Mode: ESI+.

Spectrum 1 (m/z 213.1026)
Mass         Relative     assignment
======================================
81.0707      4
102.0462     5
117.0595     4
118.0642     9
128.0513     8
142.0684     3
144.0720     3
144.0813     12           C10H10N+
145.0521     3
152.1086     4
155.0595     6
167.1063     2
168.0687     8            C11H8N2+•
169.0760     75           C11H9N2+
170.0846     52           C11H10N2+•
171.0819     3
171.0930     6
172.0955     4
198.0784     29           C12H10N2O+•
199.0797     5
213.1027     100          precursor
Identity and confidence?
Putatively Harmine (C13H12N2O, [M+H]+): COc1ccc2c(c1)[nH]c1c(C)nccc12. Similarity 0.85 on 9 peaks. Observed at 24.3 min.

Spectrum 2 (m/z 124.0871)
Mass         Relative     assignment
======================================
64.9275      8
69.0440      14           C3H5N2+
83.0609      22           C4H7N2+
96.0817      11
107.0680     6
124.0873     100          precursor
Which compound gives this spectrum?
Composition C6H10N3+; not identified further. Observed at 24.4 min.

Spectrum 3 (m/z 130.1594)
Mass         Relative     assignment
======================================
46.0648      17           C2H8N+
57.0684      4
59.0590      13
60.0429      7
60.0640      8
62.9285      7
83.0593      13
86.0967      8            C5H12N+
88.1121      100          C5H14N+
89.1166      8
90.0100      7
93.0583      11
104.0501     8
130.1589     84           precursor
Which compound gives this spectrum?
Composition C8H20N+; not identified further. Observed at 24.2 min.

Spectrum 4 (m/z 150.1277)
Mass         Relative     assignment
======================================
77.0389      8            C6H5+
93.0699      9            C7H9+
105.0568     10
108.9010     5
118.0738     5
120.0809     8            C8H10N+
122.0958     8            C8H12N+
134.0959     33           C9H12N+
135.1046     25           C9H13N+•
136.1010     8
150.1281     100          precursor
What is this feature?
Composition C10H16N+; not identified further. Observed at 25.0 min.
Chance of each structure: 2,5-diethyl-1-methylpyridin-1-ium, CCc1ccc(CC)[n+](C)c1 as [M]+ 5%; 2,6-Diethylaniline, CCc1cccc(CC)c1N as [M+H]+ 4%; 4-ethyl-N,N-dimethylaniline, CCc1ccc(N(C)C)cc1 as [M+H]+ 3%; none of these 88%

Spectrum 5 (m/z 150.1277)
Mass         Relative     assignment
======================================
65.0221      12
66.0455      11
77.0383      16           C6H5+
79.0553      26           C6H7+
105.0456     9
105.0564     11
106.0650     8            C7H8N+
107.0851     7            C8H11+
108.9005     17
117.0556     8
120.0794     11
122.0980     16
123.0963     11
125.9595     9
134.0956     18           C9H12N+
135.1043     49           C9H13N+•
136.9030     10
150.1267     100          precursor
What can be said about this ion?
Composition C10H16N+; not identified further. Observed at 24.8 min.

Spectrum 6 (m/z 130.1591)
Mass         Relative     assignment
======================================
47.0667      7
57.0707      12           C4H9+
59.0609      42
60.0435      7
70.0646      11
86.0943      22
88.1121      86           C5H14N+
89.1157      9
90.0113      9
130.1596     100          precursor
Annotation?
Composition C8H20N+; not identified further. Observed at 23.9 min.

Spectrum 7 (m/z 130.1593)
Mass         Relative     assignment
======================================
46.0647      30           C2H8N+
47.0680      10
59.0597      6
62.9295      11
72.0825      8
83.0595      14
84.0637      4
85.9994      13
86.1034      5
88.1121      100          C5H14N+
89.1151      5
90.0088      10
130.1581     72           precursor
What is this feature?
Composition C8H20N+; not identified further. Observed at 24.2 min.

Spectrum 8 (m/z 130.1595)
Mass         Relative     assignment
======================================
46.0650      14           C2H8N+
59.0605      31
60.0430      8
72.0806      11           C4H10N+
83.0611      5
84.0818      3
86.0954      6
88.1117      100          C5H14N+
89.1136      5
90.0113      5
130.1601     58           precursor
Best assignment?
Composition C8H20N+; not identified further. Class: Organonitrogen compounds. Observed at 24.4 min.

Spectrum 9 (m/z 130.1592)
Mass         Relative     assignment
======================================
46.0645      19           C2H8N+
53.0384      8
59.0601      8
60.0439      11
70.0646      14
86.0833      3
87.0544      3
88.0619      6
88.1117      100          C5H14N+
93.0583      4
130.1620     25
Annotation?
Composition C8H20N+; not identified further. Observed at 25.0 min.

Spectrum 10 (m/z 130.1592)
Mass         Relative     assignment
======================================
46.0645      28           C2H8N+
59.0601      8
60.0444      11
70.0650      4
83.0616      11
86.0956      12           C5H12N+
88.1120      100          C5H14N+
89.1167      22
130.1600     53           precursor
Best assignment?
Composition C8H20N+; not identified further. Observed at 25.0 min.

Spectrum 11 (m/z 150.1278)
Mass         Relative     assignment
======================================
65.0382      9            C5H5+
66.0455      11
69.0697      9            C5H9+
77.0372      6
91.0550      10           C7H7+
93.0720      9
95.0860      8            C7H11+
105.0452     11
105.0614     11
107.0733     4
108.8995     9
120.0826     6
121.0781     16
122.0954     17
134.0963     31           C9H12N+
135.1053     49           C9H13N+•
150.1275     100          precursor
Best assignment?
Composition C10H16N+; not identified further. Observed at 24.2 min.

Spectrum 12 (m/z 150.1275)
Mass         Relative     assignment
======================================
64.9279      10
79.0541      20           C6H7+
92.0497      9            C6H6N+
105.0451     8
106.9507     6
107.0735     16           C7H9N+•
107.0817     9
108.8992     9
120.0834     22
121.0893     15           C8H11N+•
134.0961     42           C9H12N+
135.1048     22           C9H13N+•
136.1096     10
150.1283     100          precursor
Identity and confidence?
Composition C10H16N+; not identified further. Observed at 24.7 min.

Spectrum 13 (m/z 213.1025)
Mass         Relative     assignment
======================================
93.0575      6
95.0051      5
102.0461     2
115.0555     6
129.0515     2
143.0621     3
144.0660     3
144.0802     9            C10H10N+
155.0629     5
167.0612     3
169.0762     68           C11H9N2+
170.0834     38           C11H10N2+•
182.0985     6
184.1113     2
198.0785     27           C12H10N2O+•
198.1209     4
199.0840     4
213.1027     100          precursor
What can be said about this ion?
[M+H]+, C13H12N2O, COc1ccc2c(c1)[nH]c1c(C)nccc12, Harmine [level 2]. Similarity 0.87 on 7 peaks. Observed at 24.7 min.

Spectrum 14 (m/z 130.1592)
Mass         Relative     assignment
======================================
59.0601      15
60.0446      16
86.0980      9
88.1120      100          C5H14N+
130.1598     85           precursor
Annotation?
Composition C8H20N+; not identified further. Observed at 23.9 min.

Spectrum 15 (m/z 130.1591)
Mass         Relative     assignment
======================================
59.0604      22
60.0432      20
74.0957      7            C4H12N+
83.0607      12
88.1117      100          C5H14N+
130.1600     54           precursor
Annotation?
Composition C8H20N+; not identified further. Observed at 24.6 min.

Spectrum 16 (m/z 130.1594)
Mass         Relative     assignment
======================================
46.0640      11
60.0439      20
77.0383      6
83.0646      10
85.9978      9
88.1120      100          C5H14N+
89.1155      8
103.9596     7
104.0266     10
130.1611     27
What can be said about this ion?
Composition C8H20N+; not identified further. Observed at 24.6 min.

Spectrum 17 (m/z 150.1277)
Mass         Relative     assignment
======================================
77.0387      6            C6H5+
79.0541      14           C6H7+
91.0526      4
94.0661      3            C6H8N+
94.0736      4
105.0440     6
106.0700     7
107.0738     5            C7H9N+•
108.8982     5
109.8988     3
120.0812     8            C8H10N+
122.0943     10
134.0973     20           C9H12N+
135.1042     29           C9H13N+•
136.9080     5
148.1124     3
150.1276     100          precursor
Annotation?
Composition C10H16N+; not identified further. Observed at 24.2 min.

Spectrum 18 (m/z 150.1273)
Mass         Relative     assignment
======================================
53.0381      7            C4H5+
64.9277      10
80.0568      4
106.0648     7            C7H8N+
107.0727     6            C7H9N+•
108.8952     5
120.0797     6
122.0966     22           C8H12N+
135.1045     21           C9H13N+•
150.1280     100          precursor
What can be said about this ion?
Composition C10H16N+; not identified further. Observed at 24.8 min.

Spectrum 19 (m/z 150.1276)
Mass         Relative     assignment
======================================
61.0102      6
64.9268      15
65.0383      6            C5H5+
77.0391      12           C6H5+
79.0542      17           C6H7+
91.0533      7            C7H7+
93.0704      7            C7H9+
104.0611     4
107.0854     8            C8H11+
108.0687     4
108.8995     6
120.0808     6            C8H10N+
121.0843     5
122.0976     5
134.0968     24           C9H12N+
135.1047     14           C9H13N+•
136.1062     8
150.1275     100          precursor
What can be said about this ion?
Composition C10H16N+; not identified further. Observed at 24.3 min.

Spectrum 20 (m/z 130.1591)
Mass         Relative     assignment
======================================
46.0653      18           C2H8N+
57.0702      7            C4H9+
59.0598      11
62.9261      9
72.0793      8
77.0383      9
83.0597      11
84.0796      10
88.1121      100          C5H14N+
90.0098      5
104.0294     9
130.1588     67           precursor
What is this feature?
Composition C8H20N+; not identified further. Observed at 25.0 min.

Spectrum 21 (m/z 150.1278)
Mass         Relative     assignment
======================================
77.0387      9            C6H5+
79.0407      19
79.0585      10
91.0537      8            C7H7+
94.0647      8            C6H8N+
105.0437     8
106.0651     7            C7H8N+
120.0806     11           C8H10N+
122.0969     6            C8H12N+
123.0976     4
134.0977     13
135.1042     53           C9H13N+•
136.1028     5
150.1275     100          precursor
Identity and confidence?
Composition C10H16N+; not identified further. Observed at 24.2 min.

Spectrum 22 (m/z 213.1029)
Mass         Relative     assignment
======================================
93.0582      4
95.0870      5
97.0753      3
107.0676     3
115.0552     5            C9H7+
116.0594     3
117.0574     2
118.0636     3
125.0954     4
126.0455     2
141.0561     2
142.0650     2            C10H8N+
144.0693     7
144.0798     2
155.0609     8            C10H7N2+
169.0769     58           C11H9N2+
170.0842     41           C11H10N2+•
171.0852     4
171.1201     2
198.0783     30           C12H10N2O+•
199.0822     4
213.1028     100          precursor
Identity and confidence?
Harmine, C13H12N2O, [M+H]+, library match (level 2). SMILES COc1ccc2c(c1)[nH]c1c(C)nccc12. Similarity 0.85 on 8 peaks. Observed at 24.7 min.

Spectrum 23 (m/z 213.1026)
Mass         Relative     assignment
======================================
79.0529      4
100.0202     2
105.0451     5
115.0566     2
128.0504     3            C9H6N+
140.0708     2
144.0674     2
144.0806     11           C10H10N+
145.0855     4
155.0463     2
155.0601     3            C10H7N2+
167.0627     4
168.0664     2
169.0760     55           C11H9N2+
170.0839     26           C11H10N2+•
171.0842     3
187.1160     2
198.0784     29           C12H10N2O+•
199.0846     5
213.1027     100          precursor
What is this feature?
C13H12N2O, seen as [M+H]+. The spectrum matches Harmine, COc1ccc2c(c1)[nH]c1c(C)nccc12 (MSI level 2). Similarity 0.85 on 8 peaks. Observed at 24.9 min.

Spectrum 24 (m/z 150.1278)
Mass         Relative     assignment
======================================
64.9289      10
67.0545      7            C5H7+
77.0377      14           C6H5+
80.0487      13           C5H6N+
106.0601     6
107.0736     13           C7H9N+•
115.0550     5
122.0958     30           C8H12N+
134.0972     10           C9H12N+
135.1049     19           C9H13N+•
136.1079     3
150.1277     100          precursor
Annotation?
Composition C10H16N+; not identified further. Observed at 24.5 min.

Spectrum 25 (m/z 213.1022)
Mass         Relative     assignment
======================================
77.0388      4
93.0596      4
130.1588     3
144.0681     3
144.0803     8            C10H10N+
145.0619     3
153.0470     2
155.0612     13           C10H7N2+
156.0622     9
169.0759     84           C11H9N2+
170.0837     50           C11H10N2+•
170.1323     4
171.0869     7
182.0807     2
195.1338     4
198.0785     34           C12H10N2O+•
199.0801     6
213.1033     100          precursor
Annotation?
Putatively Harmine (C13H12N2O, [M+H]+): c1cnc(C)c2[nH]c3cc(OC)ccc3c12. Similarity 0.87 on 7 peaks. Observed at 24.5 min.

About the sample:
Organism: Pseudomonas aeruginosa
MS platform: timsTOF Pro
Preparation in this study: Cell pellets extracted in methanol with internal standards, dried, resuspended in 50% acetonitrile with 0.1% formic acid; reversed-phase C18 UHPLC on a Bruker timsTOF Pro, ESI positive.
Medium: LB medium
Material: bacterial cell pellet
Time: grown to OD600 about 2
Method: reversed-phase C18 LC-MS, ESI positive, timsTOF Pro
Extract: methanol
Strain: isolate CH2682
Data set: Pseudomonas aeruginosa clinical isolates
